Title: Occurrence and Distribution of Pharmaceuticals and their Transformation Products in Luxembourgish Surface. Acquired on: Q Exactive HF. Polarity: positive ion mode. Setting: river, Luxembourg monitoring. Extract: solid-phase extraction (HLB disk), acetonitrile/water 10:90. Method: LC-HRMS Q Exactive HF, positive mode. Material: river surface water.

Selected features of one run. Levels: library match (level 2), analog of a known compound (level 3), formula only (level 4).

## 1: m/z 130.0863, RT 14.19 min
130.0863 (100, C6H12NO2+ (precursor)), 114.0914 (3), 112.1119 (5), 112.0757 (5, C6H10NO+ (H2O lost)), 102.0913 (11, C5H12NO+ (CO lost)), 98.0601 (9, C5H8NO+ (CH4O lost)), 95.0856 (7), 88.0758 (38, C4H10NO+ (C2H2O lost)), 86.0599 (3, C4H8NO+ (C2H4O lost)), 85.1012 (5), 85.0649 (2, C5H9O+ (CH3NO lost)), 74.0964 (9, C4H12N+ (C2O2 lost)), 74.0601 (4, C3H8NO+ (C3H4O lost)), 74.0236 (3, C2H4NO2+ (C4H8 lost)), 71.0855 (9, C5H11+ (CHNO2 lost)), 71.0492 (4, C4H7O+ (C2H5NO lost)), 70.0652 (7, C4H8N+ (C2H4O2 lost)), 69.0699 (3, C5H9+ (CH3NO2 lost)), 60.0446 (3, C2H6NO+ (C4H6O lost)), 58.0652 (3, C3H8N+ (C3H4O2 lost)), 57.0700 (9, C4H9+ (C2H3NO2 lost)), 56.0497 (5, C3H6N+ (C3H6O2 lost))
Interpretation: Likely formula C6H11NO2 ([M+H]+, ion C6H12NO2+).

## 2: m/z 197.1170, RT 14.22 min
197.1172 (100, C11H17O3+ (precursor)), 183.1015 (10), 179.1068 (68, C11H15O2+ (H2O lost)), 165.0911 (5), 165.0545 (5), 161.0961 (15, C11H13O+ (2 H2O lost)), 155.1069 (5), 151.1119 (11, C10H15O+ (CH2O2 lost)), 139.0755 (7), 137.0963 (12, C9H13O+ (C2H4O2 lost)), 137.0598 (4, C8H9O2+ (C3H8O lost)), 135.1169 (27, C10H15+ (CH2O3 lost)), 133.1013 (10, C10H13+ (CH2O2 + H2O lost)), 123.0806 (4, C8H11O+ (C3H6O2 lost)), 119.0858 (4, C9H11+ (C2H6O3 lost)), 115.0946 (7), 109.1013 (8, C8H13+ (C3H4O3 lost)), 107.0856 (12, C8H11+ (C3H6O3 lost)), 101.0792 (13), 95.0857 (8, C7H11+), 93.0699 (5, C7H9+), 60.0557 (7)
Interpretation: Level 3: C11H16O3 | [M+H]+ | Loliolide or isomer | CC1(C)CC(O)CC2(C)OC(=O)C=C12. (Organoheterocyclic compounds / Benzofurans)

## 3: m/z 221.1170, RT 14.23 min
221.1171 (100, C13H17O3+ (precursor)), 203.1429 (9), 203.1069 (25, C13H15O2+ (H2O lost)), 203.0706 (8), 193.1225 (8, C12H17O2+ (CO lost)), 179.1067 (19, C11H15O2+ (C2H2O lost)), 175.1480 (7), 175.1117 (23, C12H15O+ (CH2O2 lost)), 175.0753 (6, C11H11O2+ (C2H6O lost)), 163.0753 (9, C10H11O2+ (C3H6O lost)), 161.1324 (10), 161.0961 (29, C11H13O+ (C2H4O2 lost)), 161.0598 (6, C10H9O2+ (C3H8O lost)), 157.1014 (7, C12H13+ (CH2O2 + H2O lost)), 147.1167 (9, C11H15+ (C2H2O3 lost)), 137.0960 (13, C9H13O+ (C4H4O2 lost)), 137.0600 (10, C8H9O2+ (C5H8O lost)), 135.0804 (6, C9H11O+ (C4H6O2 lost)), 133.1012 (12, C10H13+ (C3H4O3 lost)), 121.0648 (8, C8H9O+), 119.0856 (8, C9H11+), 85.0285 (6, C4H5O2+)
Interpretation: Composition C13H17O3+; not identified further.

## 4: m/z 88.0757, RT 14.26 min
88.0758 (100, C4H10NO+ (precursor)), 70.0652 (22, C4H8N+ (H2O lost)), 60.0809 (2, C3H10N+ (CO lost)), 58.0653 (1, C3H8N+ (CH2O lost))
Interpretation: Likely formula C4H9NO ([M+H]+, ion C4H10NO+).
Ranked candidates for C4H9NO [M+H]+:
2-(1-Aziridinyl)ethanol, OCCN1CC1 (34%)
3-ethylaziridin-2-ol, CCC1NC1O (10%)
(1-methylaziridin-2-yl)methanol, CN1CC1CO (9%)
none of these (47%)

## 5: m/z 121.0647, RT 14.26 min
121.0648 (100, C8H9O+ (precursor)), 119.0857 (2), 118.9640 (1), 106.9639 (4), 105.0699 (9), 105.0447 (6), 104.9482 (5), 103.0543 (17, C8H7+ (H2O lost)), 95.0492 (22, C6H7O+ (C2H2 lost)), 94.0411 (1), 93.0700 (42, C7H9+ (CO lost)), 92.9482 (1), 91.9403 (1), 91.0543 (17, C7H7+ (CH2O lost)), 81.0336 (1), 79.0543 (4, C6H7+ (C2H2O lost)), 77.0386 (1), 67.0541 (1), 55.0180 (1), 54.0785 (1), 53.0388 (5, C4H5+ (C4H4O lost))
Interpretation: Composition C8H9O+; not identified further.

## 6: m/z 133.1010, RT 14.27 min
133.1012 (100, C10H13+ (precursor)), 131.0853 (4), 119.0193 (3), 115.0540 (2), 105.0700 (52, C8H9+ (C2H4 lost)), 91.0543 (16, C7H7+ (C3H6 lost)), 79.0544 (3, C6H7+ (C4H6 lost)), 68.8876 (2), 68.8834 (2), 52.0817 (2)
Interpretation: Composition C10H13+; not identified further.

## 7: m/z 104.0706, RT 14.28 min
104.0707 (42, C4H10NO2+ (precursor)), 90.0597 (3), 86.0964 (3), 86.0600 (18, C4H8NO+ (H2O lost)), 76.0756 (5, C3H10NO+ (CO lost)), 74.0600 (10, C3H8NO+ (CH2O lost)), 72.0445 (21, C3H6NO+ (CH4O lost)), 64.9302 (2), 62.0601 (3), 60.0809 (3), 58.0653 (25, C3H8N+ (CH2O2 lost)), 57.0580 (2), 57.0337 (7, C3H5O+ (CH5NO lost)), 56.0497 (100, C3H6N+ (CH4O2 lost))
Interpretation: Likely formula C4H9NO2 ([M+H]+, ion C4H10NO2+).

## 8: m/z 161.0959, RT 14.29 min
161.0961 (100, C11H13O+ (precursor)), 146.9744 (2), 146.0727 (1), 143.0854 (3, C11H11+ (H2O lost)), 143.0491 (1), 133.1013 (10, C10H13+ (CO lost)), 133.0648 (27, C9H9O+ (C2H4 lost)), 132.9588 (2), 131.0861 (1), 129.0546 (1), 128.0623 (1), 119.0856 (7, C9H11+ (C2H2O lost)), 117.0700 (3, C9H9+ (C2H4O lost)), 114.9481 (1), 105.1456 (1), 105.0700 (7, C8H9+ (C3H4O lost)), 101.0598 (2), 96.9378 (1), 91.0542 (2, C7H7+ (C4H6O lost)), 55.0544 (1)
Interpretation: Composition C11H13O+; not identified further.
